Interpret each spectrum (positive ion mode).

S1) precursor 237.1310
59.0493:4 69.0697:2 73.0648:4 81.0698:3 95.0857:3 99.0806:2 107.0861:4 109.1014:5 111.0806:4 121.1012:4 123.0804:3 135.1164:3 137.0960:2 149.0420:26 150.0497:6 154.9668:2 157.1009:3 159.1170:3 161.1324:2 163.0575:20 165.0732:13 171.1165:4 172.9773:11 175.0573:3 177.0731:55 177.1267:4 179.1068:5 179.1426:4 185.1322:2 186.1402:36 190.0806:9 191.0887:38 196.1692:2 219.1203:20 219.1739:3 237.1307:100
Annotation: The ion is C14H21OS+. RT 379 s.
Peak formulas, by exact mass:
- 59.0493 C3H7O+ (loss of C11H14S)
- 69.0697 C5H9+ (loss of C9H12OS)
- 73.0648 C4H9O+ (loss of C10H12S)
- 81.0698 C6H9+ (loss of C8H12OS)
- 95.0857 C7H11+ (loss of C7H10OS)
- 99.0806 C6H11O+ (loss of C8H10S)
- 107.0861 C8H11+ (loss of C6H10OS)
- 109.1014 C8H13+ (loss of C6H8OS)
- 111.0806 C7H11O+ (loss of C7H10S)
- 121.1012 C9H13+ (loss of C5H8OS)
- 123.0804 C8H11O+ (loss of C6H10S)
- 135.1164 C10H15+ (loss of C4H6OS)
- 137.0960 C9H13O+ (loss of C5H8S)
- 149.0420 C9H9S+ (loss of C5H12O)
- 150.0497 C9H10S+•
- 157.1009 C12H13+ (loss of C2H8OS)
- 159.1170 C12H15+ (loss of C2H6OS)
- 161.1324 C12H17+ (loss of C2H4OS)
- 163.0575 C10H11S+ (loss of C4H10O)
- 165.0732 C10H13S+ (loss of C4H8O)
- 171.1165 C13H15+ (loss of CH6OS)
- 175.0573 C11H11S+ (loss of C3H10O)
- 177.0731 C11H13S+ (loss of C3H8O)
- 177.1267 C12H17O+ (loss of C2H4S)
- 179.1426 C12H19O+ (loss of C2H2S)
- 185.1322 C14H17+ (loss of H4OS)
- 186.1402 C14H18+•
- 190.0806 C12H14S+•
- 191.0887 C12H15S+ (loss of C2H6O)
- 219.1203 C14H19S+ (loss of H2O)
- 237.1307 C14H21OS+ precursor

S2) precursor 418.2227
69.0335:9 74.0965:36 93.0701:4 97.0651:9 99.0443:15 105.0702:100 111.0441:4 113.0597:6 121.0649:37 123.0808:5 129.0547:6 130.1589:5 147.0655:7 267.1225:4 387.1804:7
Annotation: Level 4: C22H29N5O2 | [M+Na]+. RT 381 s.
Peak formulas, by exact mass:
- 69.0335 C4H5O+
- 74.0965 C4H12N+
- 93.0701 C7H9+
- 97.0651 C6H9O+
- 99.0443 C5H7O2+
- 105.0702 C8H9+
- 111.0441 C6H7O2+
- 113.0597 C6H9O2+
- 121.0649 C8H9O+
- 123.0808 C8H11O+
- 130.1589 C8H20N+
- 267.1225 C13H16N4NaO+ (loss of C9H13NO)
- 387.1804 C21H24N4NaO2+ (loss of CH5N)

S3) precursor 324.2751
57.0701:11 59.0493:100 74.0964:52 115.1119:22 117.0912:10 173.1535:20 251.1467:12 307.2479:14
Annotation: The ion is C16H38NO5+. RT 396 s.
Peak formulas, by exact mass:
- 57.0701 C4H9+
- 59.0493 C3H7O+
- 115.1119 C7H15O+
- 117.0912 C6H13O2+
- 173.1535 C10H21O2+ (loss of C6H17NO3)
- 307.2479 C16H35O5+ (loss of NH3)

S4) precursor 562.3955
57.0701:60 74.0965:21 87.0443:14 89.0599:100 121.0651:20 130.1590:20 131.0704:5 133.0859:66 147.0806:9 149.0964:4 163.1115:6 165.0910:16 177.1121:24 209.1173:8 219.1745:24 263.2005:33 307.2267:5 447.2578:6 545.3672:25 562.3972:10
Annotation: The ion is C29H56NO9+. Likely class: Benzene and substituted derivatives. RT 473 s.
Peak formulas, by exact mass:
- 57.0701 C4H9+
- 87.0443 C4H7O2+
- 89.0599 C4H9O2+
- 121.0651 C8H9O+
- 131.0704 C6H11O3+
- 133.0859 C6H13O3+
- 147.0806 C10H11O+
- 149.0964 C10H13O+
- 163.1115 C11H15O+
- 165.0910 C10H13O2+
- 177.1121 C8H17O4+
- 209.1173 C12H17O3+
- 219.1745 C15H23O+
- 263.2005 C17H27O2+
- 307.2267 C19H31O3+
- 447.2578 C22H39O9+ (loss of C7H17N)
- 545.3672 C29H53O9+ (loss of NH3)
- 562.3972 C29H56NO9+ precursor

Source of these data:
Species named by the depositors: Cyanobacteria
MS platform: Q Exactive
Preparation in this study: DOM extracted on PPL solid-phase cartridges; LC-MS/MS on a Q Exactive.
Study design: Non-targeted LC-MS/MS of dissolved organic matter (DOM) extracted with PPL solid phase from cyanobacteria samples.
Extract: PPL solid phase extraction
Material: dissolved organic matter PPL extract
Study: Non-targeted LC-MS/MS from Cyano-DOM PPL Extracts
